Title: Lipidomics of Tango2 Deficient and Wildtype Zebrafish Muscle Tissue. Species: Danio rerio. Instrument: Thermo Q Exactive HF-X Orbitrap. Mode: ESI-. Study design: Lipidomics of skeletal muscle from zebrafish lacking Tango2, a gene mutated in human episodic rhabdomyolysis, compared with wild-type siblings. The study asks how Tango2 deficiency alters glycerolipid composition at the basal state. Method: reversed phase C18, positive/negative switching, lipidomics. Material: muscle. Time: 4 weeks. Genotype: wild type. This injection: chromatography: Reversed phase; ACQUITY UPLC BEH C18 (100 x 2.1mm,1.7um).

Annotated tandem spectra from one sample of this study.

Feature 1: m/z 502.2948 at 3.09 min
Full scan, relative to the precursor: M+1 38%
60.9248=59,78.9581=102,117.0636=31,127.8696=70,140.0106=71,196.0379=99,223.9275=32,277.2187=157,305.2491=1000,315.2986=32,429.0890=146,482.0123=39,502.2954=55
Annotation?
lysophosphatidylethanolamine; LPE 20:3; C25H46NO7P; [M-H]-. Double-bond position and branching are not determined.
Peak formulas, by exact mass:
- 502.2954: C25H45NO7P- precursor
- 305.2491: C20H33O2-
- 277.2187: C18H29O2-
- 196.0379: C5H11NO5P-

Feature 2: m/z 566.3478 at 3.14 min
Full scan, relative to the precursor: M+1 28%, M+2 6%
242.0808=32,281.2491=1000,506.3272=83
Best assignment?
Fragments are those of a lysophosphatidylcholine. Mass fits LPC 18:1, C26H52NO7P, as [M+HCOO]-.
Peak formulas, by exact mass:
- 506.3272: C25H49NO7P-
- 281.2491: C18H33O2-

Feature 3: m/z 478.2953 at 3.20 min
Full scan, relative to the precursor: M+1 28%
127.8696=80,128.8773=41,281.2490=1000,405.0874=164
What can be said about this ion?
Lipid: LPE 18:1 (C23H46NO7P, [M-H]-).
Peak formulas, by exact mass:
- 281.2490: C18H33O2-

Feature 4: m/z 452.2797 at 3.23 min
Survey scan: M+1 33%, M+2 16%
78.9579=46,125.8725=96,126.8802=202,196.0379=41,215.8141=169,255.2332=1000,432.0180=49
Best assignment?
lysophosphatidylethanolamine; LPE 16:0; C21H44NO7P; [M-H]-.
Peak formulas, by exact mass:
- 255.2332: C16H31O2-
- 196.0379: C5H11NO5P-

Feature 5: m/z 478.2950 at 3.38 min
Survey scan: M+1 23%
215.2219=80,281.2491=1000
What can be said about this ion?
Level 3: LPE 18:1 | C23H46NO7P | [M-H]-.
Peak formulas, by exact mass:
- 281.2491: C18H33O2-

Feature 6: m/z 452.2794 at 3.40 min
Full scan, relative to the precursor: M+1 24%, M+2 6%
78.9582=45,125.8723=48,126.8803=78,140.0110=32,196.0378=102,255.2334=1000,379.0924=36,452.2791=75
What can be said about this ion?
LPE 16:0, C21H44NO7P, [M-H]-; lysophosphatidylethanolamine by its class-specific fragments.
Peak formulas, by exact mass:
- 452.2791: C21H43NO7P- precursor
- 255.2334: C16H31O2-

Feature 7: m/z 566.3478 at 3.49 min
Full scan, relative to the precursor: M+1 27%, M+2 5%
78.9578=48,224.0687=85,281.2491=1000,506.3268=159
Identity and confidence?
Lipid: LPC 18:1 (C26H52NO7P, [M+HCOO]-).
Peak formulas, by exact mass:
- 506.3268: C25H49NO7P-
- 281.2491: C18H33O2-

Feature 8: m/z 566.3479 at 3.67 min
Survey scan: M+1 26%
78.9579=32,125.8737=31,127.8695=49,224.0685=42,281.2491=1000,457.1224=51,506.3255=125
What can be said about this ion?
Level 3: LPC 18:1 | C26H52NO7P | [M+HCOO]-.
Peak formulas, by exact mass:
- 506.3255: C25H49NO7P-
- 281.2491: C18H33O2-

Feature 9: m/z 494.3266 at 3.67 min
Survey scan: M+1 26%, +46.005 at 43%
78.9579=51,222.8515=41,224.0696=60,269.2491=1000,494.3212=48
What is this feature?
C24H49NO7P-; most likely C24H50NO7P as [M-H]-. No structure assigned. Likely class: Glycerophospholipids.
Peak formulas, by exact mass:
- 269.2491: C17H33O2-
- 224.0696: C7H15NO5P-

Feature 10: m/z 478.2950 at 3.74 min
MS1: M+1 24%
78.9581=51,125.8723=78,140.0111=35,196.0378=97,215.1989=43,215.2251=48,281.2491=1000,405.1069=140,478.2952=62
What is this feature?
Lipid: LPE 18:1 (C23H46NO7P, [M-H]-).
Peak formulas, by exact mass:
- 478.2952: C23H45NO7P- precursor
- 281.2491: C18H33O2-

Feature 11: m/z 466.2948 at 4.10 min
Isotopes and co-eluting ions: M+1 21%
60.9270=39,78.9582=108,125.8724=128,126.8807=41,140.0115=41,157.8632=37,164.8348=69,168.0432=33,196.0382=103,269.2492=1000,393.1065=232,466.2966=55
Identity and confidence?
Fragments are those of a lysophosphatidylethanolamine. Mass fits LPE 17:0, C22H46NO7P, as [M-H]-.
Peak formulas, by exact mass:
- 466.2966: C22H45NO7P- precursor
- 269.2492: C17H33O2-
- 196.0382: C5H11NO5P-
- 140.0115: C2H7NO4P-

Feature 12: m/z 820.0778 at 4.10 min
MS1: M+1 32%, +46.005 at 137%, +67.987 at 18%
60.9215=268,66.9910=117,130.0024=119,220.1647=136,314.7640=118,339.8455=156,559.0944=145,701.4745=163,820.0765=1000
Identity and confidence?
Unknown.

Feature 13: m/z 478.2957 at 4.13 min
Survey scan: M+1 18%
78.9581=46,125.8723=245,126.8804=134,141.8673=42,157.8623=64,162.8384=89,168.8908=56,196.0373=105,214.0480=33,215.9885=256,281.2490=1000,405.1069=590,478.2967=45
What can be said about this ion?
Lipid: LPE 18:1 (C23H46NO7P, [M-H]-). The chain is known only by its carbons and double bonds.
Peak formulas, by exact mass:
- 478.2967: C23H45NO7P- precursor
- 281.2490: C18H33O2-

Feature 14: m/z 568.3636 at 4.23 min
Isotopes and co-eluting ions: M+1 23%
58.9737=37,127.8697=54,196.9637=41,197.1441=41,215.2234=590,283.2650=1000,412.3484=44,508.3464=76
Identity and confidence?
Lipid: LPC 18:0 (C26H54NO7P, [M+HCOO]-).
Peak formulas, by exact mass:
- 283.2650: C18H35O2-

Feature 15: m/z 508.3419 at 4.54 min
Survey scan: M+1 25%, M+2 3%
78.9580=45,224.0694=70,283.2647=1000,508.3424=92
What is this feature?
C25H51NO7P-; most likely C25H52NO7P as [M-H]-. No structure assigned. Likely class: Glycerophospholipids.
Candidates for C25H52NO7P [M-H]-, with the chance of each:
- CCCCCCCCCCCCCCCCCC(=O)OCC(O)COP(=O)(O)OCCN(C)C: 0.47
- not listed: 0.53
Peak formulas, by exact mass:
- 508.3424: C25H51NO7P- precursor
- 283.2647: C18H35O2-
- 224.0694: C7H15NO5P-

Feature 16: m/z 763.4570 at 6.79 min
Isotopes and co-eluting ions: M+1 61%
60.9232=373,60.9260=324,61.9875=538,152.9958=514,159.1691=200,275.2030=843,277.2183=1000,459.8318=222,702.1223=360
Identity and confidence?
Head-group and chain ions give phosphatidylglycerol (or its isomer BMP): PG 18:3_18:4, C42H69O10P, [M-H]-. Chain lengths come from the fragments; sn-positions and double-bond positions are open.
Peak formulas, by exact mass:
- 277.2183: C18H29O2-
- 275.2030: C18H27O2-
- 152.9958: C3H6O5P-

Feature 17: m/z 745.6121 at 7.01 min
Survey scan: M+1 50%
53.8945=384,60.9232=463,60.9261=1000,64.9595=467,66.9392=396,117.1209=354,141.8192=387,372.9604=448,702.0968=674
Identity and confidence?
Not annotated.

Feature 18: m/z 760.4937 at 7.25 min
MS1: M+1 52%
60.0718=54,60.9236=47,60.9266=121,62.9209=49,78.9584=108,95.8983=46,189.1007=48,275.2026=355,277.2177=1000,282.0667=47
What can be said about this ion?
C43H71NO8P-; most likely C43H72NO8P as [M-H]-. No structure assigned. Likely class: Glycerophospholipids.
Candidates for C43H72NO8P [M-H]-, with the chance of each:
- CCC=CCC=CCC=CCC=CCCCCC(=O)OC(COC(=O)CCCCCCCC=CCC=CCC=CCC)COP(=O)(O)OCCN(C)C: 0.30
- not listed: 0.70
Peak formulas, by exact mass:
- 277.2177: C18H29O2-
- 275.2026: C18H27O2-
- 78.9584: O3P-

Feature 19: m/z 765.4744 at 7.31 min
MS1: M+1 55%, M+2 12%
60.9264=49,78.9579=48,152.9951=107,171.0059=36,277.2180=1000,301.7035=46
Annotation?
[M-H]- of PG 18:3_18:3, C42H71O10P (rule-based lipid annotation).
Peak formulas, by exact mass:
- 277.2180: C18H29O2-

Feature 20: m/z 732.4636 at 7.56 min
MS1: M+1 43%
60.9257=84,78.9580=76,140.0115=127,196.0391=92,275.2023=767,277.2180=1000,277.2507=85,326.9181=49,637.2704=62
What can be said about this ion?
[M-H]- of PE 18:3_18:4, C41H68NO8P (rule-based lipid annotation).
Peak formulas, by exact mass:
- 277.2180: C18H29O2-
- 275.2023: C18H27O2-
- 196.0391: C5H11NO5P-
- 140.0115: C2H7NO4P-

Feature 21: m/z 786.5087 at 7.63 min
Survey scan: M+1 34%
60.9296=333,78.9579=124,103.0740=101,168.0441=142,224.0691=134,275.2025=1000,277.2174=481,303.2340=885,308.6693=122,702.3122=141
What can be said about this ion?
C45H73NO8P-; most likely C45H74NO8P as [M-H]-. No structure assigned. Likely class: Glycerophospholipids.
Candidates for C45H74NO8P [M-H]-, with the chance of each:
- CCC=CCC=CCC=CCC=CCCCCC(=O)OCC(COP(=O)(O)OCCN(C)C)OC(=O)CCCC=CCC=CCC=CCC=CCCCCC: 0.28
- CCC=CCC=CCC=CCC=CCCCCCCC(=O)OCC(COP(=O)(O)OCCN(C)C)OC(=O)CCCCC=CCC=CCC=CCC=CCC: 0.24
- not listed: 0.48
Peak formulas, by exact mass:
- 303.2340: C20H31O2-
- 277.2174: C18H29O2-
- 275.2025: C18H27O2-
- 224.0691: C11H12O5-•
- 168.0441: C4H11NO4P-

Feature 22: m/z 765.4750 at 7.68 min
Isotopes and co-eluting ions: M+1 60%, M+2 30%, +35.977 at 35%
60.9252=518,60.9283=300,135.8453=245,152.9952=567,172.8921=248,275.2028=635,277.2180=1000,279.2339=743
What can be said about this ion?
PG 36:6, C42H71O10P, [M-H]-; phosphatidylglycerol (or its isomer BMP) by its class-specific fragments.
Peak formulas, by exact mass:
- 279.2339: C18H31O2-
- 277.2180: C18H29O2-
- 275.2028: C18H27O2-

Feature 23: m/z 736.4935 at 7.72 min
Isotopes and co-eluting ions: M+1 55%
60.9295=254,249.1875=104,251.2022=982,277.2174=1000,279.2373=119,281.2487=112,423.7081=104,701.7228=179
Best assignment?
C41H71NO8P-; most likely C41H72NO8P as [M-H]-. No structure assigned. Likely class: Glycerophospholipids.
Peak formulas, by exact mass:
- 281.2487: C18H33O2-
- 277.2174: C18H29O2-
- 251.2022: C16H27O2-
- 249.1875: C16H25O2-

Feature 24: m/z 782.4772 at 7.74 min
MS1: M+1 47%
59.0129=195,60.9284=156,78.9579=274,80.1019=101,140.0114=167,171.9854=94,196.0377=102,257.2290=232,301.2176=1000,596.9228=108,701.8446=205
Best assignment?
Fragments are those of a phosphatidylethanolamine. Mass fits PE 20:5_20:5, C45H70NO8P, as [M-H]-.
Peak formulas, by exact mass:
- 301.2176: C20H29O2-
- 257.2290: C19H29-
- 196.0377: C9H8O5-•
- 140.0114: C2H7NO4P-

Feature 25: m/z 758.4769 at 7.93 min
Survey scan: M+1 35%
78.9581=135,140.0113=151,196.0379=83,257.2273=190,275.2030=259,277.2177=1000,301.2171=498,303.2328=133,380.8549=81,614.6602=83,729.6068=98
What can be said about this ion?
PE 18:3_20:5, C43H70NO8P, [M-H]-; phosphatidylethanolamine by its class-specific fragments.
Peak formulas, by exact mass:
- 277.2177: C18H29O2-
- 275.2030: C18H27O2-
- 196.0379: C5H11NO5P-
- 140.0113: C6H4O4-•

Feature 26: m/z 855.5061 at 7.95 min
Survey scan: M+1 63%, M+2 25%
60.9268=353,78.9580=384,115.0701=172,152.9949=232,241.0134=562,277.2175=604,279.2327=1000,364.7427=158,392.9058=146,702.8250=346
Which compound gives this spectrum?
phosphatidylinositol; PI 18:2_18:3; C45H77O13P; [M-H]-.
Peak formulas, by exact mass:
- 277.2175: C18H29O2-
- 241.0134: C6H10O8P-

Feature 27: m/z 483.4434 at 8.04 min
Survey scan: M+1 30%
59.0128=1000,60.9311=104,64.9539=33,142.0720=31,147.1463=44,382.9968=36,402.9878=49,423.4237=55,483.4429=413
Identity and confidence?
Not annotated.

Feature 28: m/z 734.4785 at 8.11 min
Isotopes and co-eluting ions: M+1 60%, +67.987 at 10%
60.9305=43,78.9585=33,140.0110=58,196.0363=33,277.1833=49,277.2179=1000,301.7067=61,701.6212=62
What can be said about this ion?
PE 18:3_18:3, C41H70NO8P, [M-H]-; phosphatidylethanolamine by its class-specific fragments.
Peak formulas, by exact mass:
- 277.2179: C18H29O2-

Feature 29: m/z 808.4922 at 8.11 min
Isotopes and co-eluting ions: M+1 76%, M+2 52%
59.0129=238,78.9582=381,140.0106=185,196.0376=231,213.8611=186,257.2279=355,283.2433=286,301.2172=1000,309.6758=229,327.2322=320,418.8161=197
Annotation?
phosphatidylethanolamine; PE 20:5_22:6; C47H72NO8P; [M-H]-. Double-bond positions are not determined.
Peak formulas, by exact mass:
- 327.2322: C15H36O5P-
- 283.2433: C21H31-
- 257.2279: C19H29-
- 196.0376: C9H8O5-•

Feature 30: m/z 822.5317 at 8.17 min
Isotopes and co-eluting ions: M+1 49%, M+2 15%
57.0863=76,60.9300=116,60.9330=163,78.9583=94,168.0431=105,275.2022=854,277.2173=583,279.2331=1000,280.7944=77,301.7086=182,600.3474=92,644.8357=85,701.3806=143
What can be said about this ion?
C45H77NO10P-; most likely C44H76NO8P as [M+HCOO]-. No structure assigned. Likely class: Glycerophospholipids.
Peak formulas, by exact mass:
- 279.2331: C18H31O2-
- 277.2173: C18H29O2-
- 275.2022: C18H27O2-
- 168.0431: C4H11NO4P-

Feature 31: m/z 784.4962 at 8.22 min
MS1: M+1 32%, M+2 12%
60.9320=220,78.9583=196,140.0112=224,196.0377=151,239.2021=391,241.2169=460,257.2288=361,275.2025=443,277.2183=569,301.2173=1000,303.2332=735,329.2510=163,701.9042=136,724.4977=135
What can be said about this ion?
phosphatidylethanolamine; PE 20:4_20:5; C45H72NO8P; [M-H]-.
Peak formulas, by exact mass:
- 329.2510: C22H33O2-
- 303.2332: C20H31O2-
- 277.2183: C18H29O2-
- 275.2025: C18H27O2-
- 257.2288: C19H29-
- 239.2021: C15H27O2-
- 196.0377: C9H8O5-•
- 140.0112: C6H4O4-•

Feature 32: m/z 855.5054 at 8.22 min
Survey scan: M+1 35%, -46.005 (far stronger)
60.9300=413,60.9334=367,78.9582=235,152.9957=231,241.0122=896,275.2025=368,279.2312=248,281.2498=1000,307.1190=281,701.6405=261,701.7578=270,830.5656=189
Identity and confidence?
Head-group and chain ions give phosphatidylinositol: PI 18:1_18:4, C45H77O13P, [M-H]-.
Peak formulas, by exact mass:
- 307.1190: C16H19O6-
- 281.2498: C18H33O2-
- 275.2025: C18H27O2-
- 241.0122: C6H10O8P-
- 152.9957: C3H6O5P-

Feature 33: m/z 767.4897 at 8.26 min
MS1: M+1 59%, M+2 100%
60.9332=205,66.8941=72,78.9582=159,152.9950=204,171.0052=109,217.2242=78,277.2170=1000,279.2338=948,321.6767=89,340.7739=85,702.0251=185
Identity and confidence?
[M-H]- of PG 18:2_18:3, C42H73O10P (rule-based lipid annotation).
Peak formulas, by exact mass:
- 279.2338: C18H31O2-
